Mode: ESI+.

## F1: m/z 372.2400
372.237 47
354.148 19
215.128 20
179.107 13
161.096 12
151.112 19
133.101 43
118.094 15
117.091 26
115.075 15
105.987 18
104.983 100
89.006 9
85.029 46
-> Level 3: CAR 12:2;O2 | C19H33NO6 | [M+H]+. RT = 377 s.
Annotated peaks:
  m/z 85.029 C4H5O2+
  m/z 104.983 C2HO5+
  m/z 115.075 C6H11O2+
  m/z 117.091 C6H13O2+
  m/z 133.101 C10H13+
  m/z 151.112 C10H15O+
  m/z 161.096 C11H13O+
  m/z 179.107 C11H15O2+ (loss of C8H19NO4)
  m/z 215.128 C11H19O4+ (loss of C8H15NO2)
  m/z 372.237 C19H34NO6+ (precursor)

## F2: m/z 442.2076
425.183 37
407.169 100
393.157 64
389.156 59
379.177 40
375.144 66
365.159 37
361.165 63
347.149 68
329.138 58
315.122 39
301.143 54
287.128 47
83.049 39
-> Composition C21H32NO9+; not identified further. RT = 390 s.
Annotated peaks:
  m/z 83.049 C5H7O+
  m/z 301.143 C18H21O4+ (loss of C3H11NO5)
  m/z 329.138 C19H21O5+ (loss of C2H11NO4)
  m/z 347.149 C19H23O6+ (loss of C2H9NO3)
  m/z 361.165 C20H25O6+ (loss of CH7NO3)
  m/z 365.159 C19H25O7+ (loss of C2H7NO2)
  m/z 375.144 C20H23O7+ (loss of CH9NO2)
  m/z 379.177 C20H27O7+ (loss of CH5NO2)
  m/z 407.169 C21H27O8+ (loss of H2O + NH3)

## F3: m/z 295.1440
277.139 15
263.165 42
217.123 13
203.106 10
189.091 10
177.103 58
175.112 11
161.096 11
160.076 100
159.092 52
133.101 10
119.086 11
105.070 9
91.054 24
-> C18H19N2O2+; most likely C18H18N2O2 as [M+H]+. No structure assigned. RT = 403 s.
Ranked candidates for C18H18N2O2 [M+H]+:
  6% O=C(Cc1ccccc1)NCCc1c[nH]c2ccc(O)cc12 (in silico)
  4% N-[2-(2-oxo-1,3-dihydroindol-3-yl)ethyl]-2-phenylacetamide, O=C(Cc1ccccc1)NCCC1C(=O)Nc2ccccc21
  90% other
Annotated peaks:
  m/z 91.054 C7H7+
  m/z 105.070 C8H9+ (loss of C10H10N2O2)
  m/z 119.086 C9H11+ (loss of C9H8N2O2)
  m/z 133.101 C10H13+ (loss of C8H6N2O2)
  m/z 159.092 C10H11N2+ (loss of C8H8O2)
  m/z 160.076 C10H10NO+ (loss of C8H9NO)
  m/z 175.112 C12H15O+ (loss of C6H4N2O)
  m/z 177.103 C10H13N2O+ (loss of C8H6O)
  m/z 189.091 C12H13O2+ (loss of C6H6N2)
  m/z 203.106 C13H15O2+ (loss of C5H4N2)
  m/z 217.123 C14H17O2+ (loss of C4H2N2)

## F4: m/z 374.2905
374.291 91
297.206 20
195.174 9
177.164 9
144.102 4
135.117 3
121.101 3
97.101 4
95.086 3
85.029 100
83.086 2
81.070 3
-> Lipid: CAR 13:0;O (C20H39NO5, [M+H]+). The places of the oxygens and of any double bond are not determined. RT = 404 s.
Annotated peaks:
  m/z 85.029 C4H5O2+
  m/z 97.101 C7H13+
  m/z 177.164 C13H21+ (loss of C7H19NO5)
  m/z 195.174 C13H23O+ (loss of C7H17NO4)
  m/z 297.206 C17H29O4+ (loss of C3H11NO)
  m/z 374.291 C20H40NO5+ (precursor)

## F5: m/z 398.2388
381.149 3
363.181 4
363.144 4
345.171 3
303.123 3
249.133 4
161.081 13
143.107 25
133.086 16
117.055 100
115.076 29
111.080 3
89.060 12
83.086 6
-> C17H36NO9+; most likely C17H32O9 as [M+NH4]+. No structure assigned. Likely class: Carboxylic acids and derivatives. RT = 404 s.
Ranked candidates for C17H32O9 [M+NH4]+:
  44% C=COCCOCCOCCOCCOCCOCCOCC(=O)OC
  5% C=COCCOCCOCCOCCOCCOCCOCCC(=O)O
  3% CCCC(=O)OCCOCCOCCOCCOCCOCC(=O)OC
  48% other
Annotated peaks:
  m/z 83.086 C6H11+
  m/z 89.060 C4H9O2+
  m/z 115.076 C6H11O2+
  m/z 117.055 C5H9O3+
  m/z 133.086 C6H13O3+
  m/z 143.107 C8H15O2+
  m/z 161.081 C7H13O4+

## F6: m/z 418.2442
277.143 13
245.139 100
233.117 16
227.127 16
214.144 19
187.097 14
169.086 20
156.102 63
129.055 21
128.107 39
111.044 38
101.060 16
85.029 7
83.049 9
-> C20H36NO8+; most likely C20H35NO8 as [M+H]+. No structure assigned. RT = 408 s.
Annotated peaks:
  m/z 83.049 C5H7O+
  m/z 85.029 C4H5O2+
  m/z 101.060 C5H9O2+
  m/z 111.044 C6H7O2+
  m/z 128.107 C7H14NO+
  m/z 129.055 C6H9O3+
  m/z 156.102 C8H14NO2+
  m/z 169.086 C9H13O3+
  m/z 187.097 C9H15O4+
  m/z 214.144 C11H20NO3+
  m/z 227.127 C12H19O4+ (loss of C8H17NO4)
  m/z 245.139 C12H21O5+ (loss of C8H15NO3)

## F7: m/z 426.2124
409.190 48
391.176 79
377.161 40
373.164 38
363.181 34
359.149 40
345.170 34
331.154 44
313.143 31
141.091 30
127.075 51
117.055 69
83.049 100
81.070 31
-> C21H32NO8+; most likely C21H28O8 as [M+NH4]+. No structure assigned. RT = 411 s.
Annotated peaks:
  m/z 81.070 C6H9+
  m/z 83.049 C5H7O+
  m/z 117.055 C5H9O3+
  m/z 127.075 C7H11O2+
  m/z 141.091 C8H13O2+
  m/z 313.143 C19H21O4+ (loss of C2H11NO4)
  m/z 331.154 C19H23O5+ (loss of C2H9NO3)
  m/z 345.170 C20H25O5+ (loss of CH7NO3)
  m/z 359.149 C20H23O6+ (loss of CH9NO2)
  m/z 363.181 C20H27O6+ (loss of CH5NO2)
  m/z 373.164 C21H25O6+ (loss of 2 H2O + NH3)
  m/z 377.161 C20H25O7+ (loss of CH7NO)
  m/z 391.176 C21H27O7+ (loss of H2O + NH3)

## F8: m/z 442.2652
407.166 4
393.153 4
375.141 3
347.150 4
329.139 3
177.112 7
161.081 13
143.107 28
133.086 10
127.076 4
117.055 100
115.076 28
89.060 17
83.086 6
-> C19H40NO10+; most likely C19H36O10 as [M+NH4]+. No structure assigned. RT = 411 s.
Annotated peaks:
  m/z 83.086 C6H11+
  m/z 89.060 C4H9O2+
  m/z 115.076 C6H11O2+
  m/z 117.055 C5H9O3+
  m/z 133.086 C6H13O3+
  m/z 143.107 C8H15O2+
  m/z 161.081 C7H13O4+
  m/z 177.112 C8H17O4+

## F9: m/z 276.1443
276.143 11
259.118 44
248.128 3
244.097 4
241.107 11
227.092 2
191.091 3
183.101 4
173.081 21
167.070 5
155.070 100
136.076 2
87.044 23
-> Composition C12H22NO6+; not identified further. RT = 413 s.
Annotated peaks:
  m/z 87.044 C4H7O2+ (loss of C8H15NO4)
  m/z 155.070 C8H11O3+ (loss of C4H11NO3)
  m/z 167.070 C9H11O3+ (loss of C3H11NO3)
  m/z 173.081 C8H13O4+ (loss of C4H9NO2)
  m/z 241.107 C12H17O5+ (loss of H2O + NH3)
  m/z 259.118 C12H19O6+ (loss of NH3)
  m/z 276.143 C12H22NO6+ (precursor)

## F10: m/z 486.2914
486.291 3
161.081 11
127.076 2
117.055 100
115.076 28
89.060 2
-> C21H44NO11+; most likely C21H40O11 as [M+NH4]+. No structure assigned. Likely class: Carboxylic acids and derivatives. RT = 417 s.
Ranked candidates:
  50% C=COCCOCCOCCOCCOCCOCCOCCOCCOCC(=O)OC as [M+NH4]+
  5% COC(=O)COCCOCCOCCOCCOCCOCCOCCOCCOCCN as [M+H]+
  45% other
Annotated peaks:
  m/z 115.076 C6H11O2+
  m/z 117.055 C5H9O3+
  m/z 161.081 C7H13O4+
  m/z 486.291 C21H44NO11+ (precursor)

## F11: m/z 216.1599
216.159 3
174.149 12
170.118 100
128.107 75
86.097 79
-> C11H21NO3, seen as [M+H]+; assigned to Ethyl 3-(N-butylacetamido)propionate, CCCCN(CCC(=O)OCC)C(C)=O. RT = 417 s.
Ranked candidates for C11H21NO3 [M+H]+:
  96% Ethyl 3-(N-butylacetamido)propionate, CCCCN(CCC(=O)OCC)C(C)=O
  4% other
Annotated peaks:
  m/z 86.097 C5H12N+ (loss of C6H10O3)
  m/z 128.107 C7H14NO+ (piece *CN(CCCC)C(C)=O)
  m/z 170.118 C9H16NO2+ (loss of C2H6O)
  m/z 174.149 C9H20NO2+ (loss of C2H2O)
  m/z 216.159 C11H22NO3+ (precursor)

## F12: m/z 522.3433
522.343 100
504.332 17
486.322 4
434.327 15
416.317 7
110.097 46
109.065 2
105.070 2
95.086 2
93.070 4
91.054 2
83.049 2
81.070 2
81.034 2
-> Composition C29H48NO7+; not identified further. RT = 418 s.
Annotated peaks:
  m/z 81.070 C6H9+
  m/z 83.049 C5H7O+
  m/z 93.070 C7H9+
  m/z 109.065 C7H9O+
  m/z 110.097 C7H12N+
  m/z 416.317 C26H42NO3+ (loss of C3H6O4)
  m/z 434.327 C26H44NO4+ (loss of C3H4O3)
  m/z 486.322 C29H44NO5+ (loss of 2 H2O)
  m/z 504.332 C29H46NO6+ (loss of H2O)
  m/z 522.343 C29H48NO7+ (precursor)

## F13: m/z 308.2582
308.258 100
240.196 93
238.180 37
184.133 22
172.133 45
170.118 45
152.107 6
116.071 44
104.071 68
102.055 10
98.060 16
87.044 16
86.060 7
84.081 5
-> Composition C19H34NO2+; not identified further. RT = 420 s.
Annotated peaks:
  m/z 84.081 C5H10N+
  m/z 86.060 C4H8NO+
  m/z 87.044 C4H7O2+
  m/z 98.060 C5H8NO+
  m/z 102.055 C4H8NO2+
  m/z 104.071 C4H10NO2+
  m/z 116.071 C5H10NO2+ (loss of C14H24)
  m/z 152.107 C9H14NO+ (loss of C10H20O)
  m/z 170.118 C9H16NO2+ (loss of C10H18)
  m/z 172.133 C9H18NO2+ (loss of C10H16)
  m/z 184.133 C10H18NO2+ (loss of C9H16)
  m/z 238.180 C14H24NO2+ (loss of C5H10)
  m/z 240.196 C14H26NO2+ (loss of C5H8)
  m/z 308.258 C19H34NO2+ (precursor)

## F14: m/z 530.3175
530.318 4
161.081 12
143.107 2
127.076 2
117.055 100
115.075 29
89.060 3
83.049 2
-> C23H48NO12+; most likely C23H44O12 as [M+NH4]+. No structure assigned. RT = 423 s.
Ranked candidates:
  39% C=COCCOCCOCCOCCOCCOCCOCCOCCOCCOCC(=O)OC as [M+NH4]+
  3% COC(=O)COCCOCCOCCOCCOCCOCCOCCOCCOCCOCCN as [M+H]+
  3% COC(=O)COCCOCCOCCOCCOCCOCCOCCOCC(=O)OC(C)(C)C as [M+NH4]+
  55% other
Annotated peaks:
  m/z 115.075 C6H11O2+
  m/z 117.055 C5H9O3+
  m/z 161.081 C7H13O4+
  m/z 530.318 C23H48NO12+ (precursor)

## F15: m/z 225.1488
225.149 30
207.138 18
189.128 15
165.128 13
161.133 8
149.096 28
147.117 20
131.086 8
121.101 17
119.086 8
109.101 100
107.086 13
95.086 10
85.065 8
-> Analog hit: 7-methylidene-10-oxo-4-propan-2-ylundec-5-enoic acid | C=C(C=CC(CCC(=O)O)C(C)C)CCC(C)=O | [M+H]+ | delta -28.0313 | -C2H4. 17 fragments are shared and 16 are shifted. Ion C13H21O3+, neutral C13H20O3. The formula is firmer than the structure. RT = 425 s.
Annotated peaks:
  m/z 85.065 C5H9O+ (loss of C8H12O2)
  m/z 95.086 C7H11+ (loss of C6H10O3)
  m/z 107.086 C8H11+ (loss of C5H10O3)
  m/z 109.101 C8H13+ (loss of C5H8O3)
  m/z 119.086 C9H11+ (loss of C4H10O3)
  m/z 121.101 C9H13+ (loss of C4H8O3)
  m/z 131.086 C10H11+ (loss of C3H10O3)
  m/z 147.117 C11H15+ (loss of C2H6O3)
  m/z 149.096 C10H13O+ (loss of C3H8O2)
  m/z 161.133 C12H17+ (loss of CH2O2 + H2O)
  m/z 165.128 C11H17O+ (loss of C2H4O2)
  m/z 189.128 C13H17O+ (loss of 2 H2O)
  m/z 207.138 C13H19O2+ (loss of H2O)
  m/z 225.149 C13H21O3+ (precursor)

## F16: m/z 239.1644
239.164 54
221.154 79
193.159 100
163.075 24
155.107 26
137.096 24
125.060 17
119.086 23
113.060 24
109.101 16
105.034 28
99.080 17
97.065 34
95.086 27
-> Composition C14H23O3+; not identified further. RT = 429 s.
Annotated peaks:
  m/z 95.086 C7H11+ (loss of C7H12O3)
  m/z 97.065 C6H9O+ (loss of C8H14O2)
  m/z 99.080 C6H11O+ (loss of C8H12O2)
  m/z 105.034 C7H5O+ (loss of C7H18O2)
  m/z 109.101 C8H13+ (loss of C6H10O3)
  m/z 113.060 C6H9O2+ (loss of C8H14O)
  m/z 119.086 C9H11+ (loss of C5H12O3)
  m/z 125.060 C7H9O2+ (loss of C7H14O)
  m/z 137.096 C9H13O+ (loss of C5H10O2)
  m/z 155.107 C9H15O2+ (loss of C5H8O)
  m/z 193.159 C13H21O+ (loss of CH2O2)
  m/z 221.154 C14H21O2+ (loss of H2O)
  m/z 239.164 C14H23O3+ (precursor)

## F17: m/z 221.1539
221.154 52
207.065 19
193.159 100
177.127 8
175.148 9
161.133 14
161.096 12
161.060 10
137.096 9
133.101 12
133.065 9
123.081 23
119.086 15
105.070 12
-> Composition C14H21O2+; not identified further. RT = 430 s.
Annotated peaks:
  m/z 105.070 C8H9+ (loss of C6H12O2)
  m/z 119.086 C9H11+ (loss of C5H10O2)
  m/z 123.081 C8H11O+ (loss of C6H10O)
  m/z 133.065 C9H9O+ (loss of C5H12O)
  m/z 133.101 C10H13+ (loss of C4H8O2)
  m/z 137.096 C9H13O+ (loss of C5H8O)
  m/z 161.096 C11H13O+ (loss of C3H8O)
  m/z 161.133 C12H17+ (loss of C2H4O2)
  m/z 175.148 C13H19+ (loss of CH2O2)
  m/z 177.127 C12H17O+ (loss of C2H4O)
  m/z 193.159 C13H21O+ (loss of CO)
  m/z 221.154 C14H21O2+ (precursor)

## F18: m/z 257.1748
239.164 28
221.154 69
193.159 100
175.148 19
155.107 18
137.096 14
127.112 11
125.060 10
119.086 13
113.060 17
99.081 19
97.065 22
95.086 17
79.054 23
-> Composition C14H25O4+; not identified further. RT = 430 s.
Annotated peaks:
  m/z 79.054 C6H7+ (loss of C8H18O4)
  m/z 95.086 C7H11+ (loss of C7H14O4)
  m/z 97.065 C6H9O+ (loss of C8H16O3)
  m/z 99.081 C6H11O+ (loss of C8H14O3)
  m/z 113.060 C6H9O2+ (loss of C8H16O2)
  m/z 119.086 C9H11+ (loss of C5H14O4)
  m/z 125.060 C7H9O2+ (loss of C7H16O2)
  m/z 127.112 C8H15O+ (loss of C6H10O3)
  m/z 137.096 C9H13O+ (loss of C5H12O3)
  m/z 155.107 C9H15O2+ (loss of C5H10O2)
  m/z 175.148 C13H19+ (loss of CH6O4)
  m/z 193.159 C13H21O+ (loss of CH2O2 + H2O)
  m/z 221.154 C14H21O2+ (loss of 2 H2O)
  m/z 239.164 C14H23O3+ (loss of H2O)

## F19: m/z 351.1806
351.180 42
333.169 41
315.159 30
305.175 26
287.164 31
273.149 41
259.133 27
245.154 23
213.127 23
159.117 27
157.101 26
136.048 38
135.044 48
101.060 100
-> Composition C19H27O6+; not identified further. RT = 431 s.
Annotated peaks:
  m/z 101.060 C5H9O2+
  m/z 135.044 C8H7O2+
  m/z 157.101 C12H13+ (loss of C7H14O6)
  m/z 159.117 C12H15+ (loss of C7H12O6)
  m/z 213.127 C15H17O+ (loss of C4H10O5)
  m/z 245.154 C16H21O2+ (loss of C3H6O4)
  m/z 259.133 C16H19O3+ (loss of C3H8O3)
  m/z 273.149 C17H21O3+ (loss of C2H6O3)
  m/z 287.164 C18H23O3+ (loss of CH2O2 + H2O)
  m/z 305.175 C18H25O4+ (loss of CH2O2)
  m/z 315.159 C19H23O4+ (loss of 2 H2O)
  m/z 333.169 C19H25O5+ (loss of H2O)
  m/z 351.180 C19H27O6+ (precursor)

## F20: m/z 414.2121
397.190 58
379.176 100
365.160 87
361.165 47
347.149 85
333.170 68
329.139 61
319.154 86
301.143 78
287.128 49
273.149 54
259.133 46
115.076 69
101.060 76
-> C20H32NO8+; most likely C20H28O8 as [M+NH4]+. No structure assigned. RT = 431 s.
Annotated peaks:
  m/z 101.060 C5H9O2+
  m/z 115.076 C6H11O2+
  m/z 273.149 C17H21O3+ (loss of C3H11NO5)
  m/z 287.128 C17H19O4+ (loss of C3H13NO4)
  m/z 301.143 C18H21O4+ (loss of C2H11NO4)
  m/z 319.154 C18H23O5+ (loss of C2H9NO3)
  m/z 329.139 C19H21O5+ (loss of CH11NO3)
  m/z 333.170 C19H25O5+ (loss of CH7NO3)
  m/z 347.149 C19H23O6+ (loss of CH9NO2)
  m/z 361.165 C20H25O6+ (loss of 2 H2O + NH3)
  m/z 365.160 C19H25O7+ (loss of CH7NO)
  m/z 379.176 C20H27O7+ (loss of H2O + NH3)

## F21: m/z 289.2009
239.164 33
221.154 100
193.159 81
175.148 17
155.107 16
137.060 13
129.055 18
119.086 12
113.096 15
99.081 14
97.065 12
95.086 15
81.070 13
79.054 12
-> C15H29O5+; most likely C15H28O5 as [M+H]+. No structure assigned. RT = 431 s.
Annotated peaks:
  m/z 79.054 C6H7+
  m/z 81.070 C6H9+
  m/z 95.086 C7H11+ (loss of C8H18O5)
  m/z 97.065 C6H9O+ (loss of C9H20O4)
  m/z 99.081 C6H11O+ (loss of C9H18O4)
  m/z 113.096 C7H13O+ (loss of C8H16O4)
  m/z 119.086 C9H11+ (loss of C6H18O5)
  m/z 129.055 C6H9O3+ (loss of C9H20O2)
  m/z 137.060 C8H9O2+ (loss of C7H20O3)
  m/z 155.107 C9H15O2+ (loss of C6H14O3)
  m/z 175.148 C13H19+ (loss of C2H10O5)
  m/z 193.159 C13H21O+ (loss of C2H8O4)
  m/z 221.154 C14H21O2+ (loss of CH8O3)
  m/z 239.164 C14H23O3+ (loss of CH6O2)

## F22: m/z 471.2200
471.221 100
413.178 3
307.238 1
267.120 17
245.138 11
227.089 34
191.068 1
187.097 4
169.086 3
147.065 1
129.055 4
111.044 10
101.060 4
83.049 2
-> C21H36NaO10+; most likely C21H36O10 as [M+Na]+. No structure assigned. RT = 438 s.
Annotated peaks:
  m/z 83.049 C5H7O+
  m/z 101.060 C5H9O2+
  m/z 111.044 C6H7O2+
  m/z 129.055 C6H9O3+
  m/z 169.086 C9H13O3+
  m/z 187.097 C9H15O4+
  m/z 227.089 C9H16NaO5+
  m/z 245.138 C12H21O5+
  m/z 267.120 C12H20NaO5+
  m/z 413.178 C18H30NaO9+ (loss of C3H6O)
  m/z 471.221 C21H36NaO10+ (precursor)

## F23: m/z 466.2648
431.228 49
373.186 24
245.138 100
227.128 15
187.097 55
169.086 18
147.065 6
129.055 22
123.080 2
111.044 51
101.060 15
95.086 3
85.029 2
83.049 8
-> C21H40NO10+; most likely C21H36O10 as [M+NH4]+. No structure assigned. RT = 441 s.
Annotated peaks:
  m/z 83.049 C5H7O+
  m/z 101.060 C5H9O2+
  m/z 111.044 C6H7O2+
  m/z 129.055 C6H9O3+
  m/z 147.065 C6H11O4+
  m/z 169.086 C9H13O3+
  m/z 187.097 C9H15O4+
  m/z 227.128 C12H19O4+
  m/z 245.138 C12H21O5+
  m/z 373.186 C18H29O8+ (loss of C3H11NO2)
  m/z 431.228 C21H35O9+ (loss of H2O + NH3)

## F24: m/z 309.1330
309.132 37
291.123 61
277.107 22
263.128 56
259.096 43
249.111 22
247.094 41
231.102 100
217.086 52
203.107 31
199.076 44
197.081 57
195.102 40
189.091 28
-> C16H21O6+; most likely C16H20O6 as [M+H]+. No structure assigned. Likely class: Prenol lipids. RT = 441 s.
Ranked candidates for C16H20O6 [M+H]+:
  30% COC1=C(OC)C(=O)C(CCC2(C)CCC(=O)O2)=C(C)C1=O
  17% COC1=C(OC)C(=O)C(CC=C(C)CCC(=O)O)=C(C)C1=O
  9% COCC12C(=O)C(OC)=CC(=O)C1CC=C(C)C2CC(=O)O
  4% C=CCC1=C(C(C)(C)CC(=O)O)C(=O)C(OC)=C(OC)C1=O
  40% other
Annotated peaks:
  m/z 189.091 C12H13O2+ (loss of C4H8O4)
  m/z 195.102 C11H15O3+ (loss of C5H6O3)
  m/z 197.081 C10H13O4+ (loss of C6H8O2)
  m/z 199.076 C13H11O2+ (loss of C3H10O4)
  m/z 203.107 C13H15O2+ (loss of C3H6O4)
  m/z 217.086 C13H13O3+ (loss of C3H8O3)
  m/z 231.102 C14H15O3+ (loss of C2H6O3)
  m/z 259.096 C15H15O4+ (loss of CH6O2)
  m/z 263.128 C15H19O4+ (loss of CH2O2)
  m/z 277.107 C15H17O5+ (loss of CH4O)
  m/z 291.123 C16H19O5+ (loss of H2O)
  m/z 309.132 C16H21O6+ (precursor)

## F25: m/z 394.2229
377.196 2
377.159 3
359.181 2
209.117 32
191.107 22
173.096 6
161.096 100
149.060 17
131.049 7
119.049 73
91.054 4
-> C21H32NO6+; most likely C21H28O6 as [M+NH4]+. No structure assigned. Likely class: Benzene and substituted derivatives. RT = 447 s.
Ranked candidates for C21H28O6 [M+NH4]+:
  33% Bisphenol A bis(2,3-dihydroxypropyl) ether, CC(C)(c1ccc(OCC(O)CO)cc1)c1ccc(OCC(O)CO)cc1
  4% CC(C)(c1ccccc1OCC(O)CO)c1ccccc1OCC(O)CO
  63% other
Annotated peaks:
  m/z 91.054 C7H7+
  m/z 119.049 C8H7O+
  m/z 131.049 C9H7O+
  m/z 149.060 C9H9O2+
  m/z 161.096 C11H13O+
  m/z 173.096 C12H13O+
  m/z 191.107 C12H15O2+
  m/z 209.117 C12H17O3+ (loss of C9H15NO3)

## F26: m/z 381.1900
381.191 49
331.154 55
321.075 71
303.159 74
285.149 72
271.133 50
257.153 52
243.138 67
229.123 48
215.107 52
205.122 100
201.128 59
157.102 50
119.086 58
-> C20H29O7+; most likely C20H28O7 as [M+H]+. No structure assigned. RT = 449 s.
Annotated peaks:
  m/z 119.086 C9H11+
  m/z 157.102 C12H13+
  m/z 201.128 C14H17O+ (loss of C6H12O6)
  m/z 205.122 C13H17O2+ (loss of C7H12O5)
  m/z 215.107 C14H15O2+ (loss of C6H14O5)
  m/z 229.123 C15H17O2+ (loss of C5H12O5)
  m/z 243.138 C16H19O2+ (loss of C4H10O5)
  m/z 257.153 C17H21O2+ (loss of C3H8O5)
  m/z 271.133 C17H19O3+ (loss of C3H10O4)
  m/z 285.149 C18H21O3+ (loss of C2H8O4)
  m/z 303.159 C18H23O4+ (loss of C2H6O3)
  m/z 331.154 C19H23O5+ (loss of CH6O2)
  m/z 381.191 C20H29O7+ (precursor)

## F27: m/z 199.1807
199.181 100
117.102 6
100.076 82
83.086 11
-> C11H23N2O+; most likely C11H22N2O as [M+H]+. No structure assigned. RT = 450 s.
Ranked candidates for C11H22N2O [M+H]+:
  10% O=CNCCCCNC1CCCCC1 (in silico)
  4% 5-(cyclohexylamino)pentanamide, NC(=O)CCCCNC1CCCCC1
  4% N-[3-(cyclohexylamino)propyl]acetamide, CC(=O)NCCCNC1CCCCC1 (in silico)
  82% other
Annotated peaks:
  m/z 83.086 C6H11+ (loss of C5H12N2O)
  m/z 100.076 C5H10NO+ (loss of C6H13N)
  m/z 117.102 C5H13N2O+ (loss of C6H10)
  m/z 199.181 C11H23N2O+ (precursor)

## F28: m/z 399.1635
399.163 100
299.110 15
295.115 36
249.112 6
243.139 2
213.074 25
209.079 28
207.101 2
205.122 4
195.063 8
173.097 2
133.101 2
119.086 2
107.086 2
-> C17H28NaO9+; most likely C17H28O9 as [M+Na]+. No structure assigned. RT = 451 s.
Ranked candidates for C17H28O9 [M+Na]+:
  15% COC(=O)CC(C)OC(=O)CC(C)OC(=O)CC(C)OC(=O)CC(C)O (in silico)
  85% other
Annotated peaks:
  m/z 107.086 C8H11+
  m/z 119.086 C9H11+
  m/z 133.101 C10H13+
  m/z 173.097 C12H13O+
  m/z 195.063 C8H12NaO4+
  m/z 205.122 C13H17O2+ (loss of C4H11NaO7)
  m/z 207.101 C12H15O3+ (loss of C5H13NaO6)
  m/z 209.079 C9H14NaO4+ (loss of C8H14O5)
  m/z 213.074 C8H14NaO5+ (loss of C9H14O4)
  m/z 243.139 C16H19O2+ (loss of CH9NaO7)
  m/z 249.112 C14H17O4+ (loss of C3H11NaO5)
  m/z 295.115 C13H20NaO6+ (loss of C4H8O3)
  m/z 299.110 C12H20NaO7+ (loss of C5H8O2)
  m/z 399.163 C17H28NaO9+ (precursor)

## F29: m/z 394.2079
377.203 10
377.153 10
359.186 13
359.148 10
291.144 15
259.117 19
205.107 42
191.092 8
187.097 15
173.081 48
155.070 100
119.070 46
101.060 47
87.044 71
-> C17H32NO9+; most likely C17H28O9 as [M+NH4]+. No structure assigned. Likely class: Carboxylic acids and derivatives. RT = 452 s.
Annotated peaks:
  m/z 87.044 C4H7O2+
  m/z 101.060 C5H9O2+
  m/z 119.070 C5H11O3+
  m/z 155.070 C8H11O3+
  m/z 173.081 C8H13O4+
  m/z 187.097 C9H15O4+
  m/z 191.092 C8H15O5+
  m/z 205.107 C9H17O5+ (loss of C8H15NO4)
  m/z 259.117 C12H19O6+ (loss of C5H13NO3)
  m/z 291.144 C13H23O7+ (loss of C4H9NO2)

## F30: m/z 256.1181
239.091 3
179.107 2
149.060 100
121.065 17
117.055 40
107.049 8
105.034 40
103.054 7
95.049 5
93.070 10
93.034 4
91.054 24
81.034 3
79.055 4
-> Composition C12H18NO5+; not identified further. RT = 458 s.
Annotated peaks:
  m/z 79.055 C6H7+ (loss of C6H11NO5)
  m/z 91.054 C7H7+ (loss of C5H11NO5)
  m/z 93.070 C7H9+ (loss of C5H9NO5)
  m/z 95.049 C6H7O+ (loss of C6H11NO4)
  m/z 103.054 C8H7+ (loss of C4H11NO5)
  m/z 105.034 C7H5O+ (loss of C5H13NO4)
  m/z 107.049 C7H7O+ (loss of C5H11NO4)
  m/z 117.055 C5H9O3+ (loss of C7H9NO2)
  m/z 121.065 C8H9O+ (loss of C4H9NO4)
  m/z 149.060 C9H9O2+ (loss of C3H9NO3)

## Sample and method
Source given for the study: environmental samples
MS platform: Q Exactive
Setting: coral reef, Moorea
Material: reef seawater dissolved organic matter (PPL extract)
Extract: solid-phase extraction (PPL)
Data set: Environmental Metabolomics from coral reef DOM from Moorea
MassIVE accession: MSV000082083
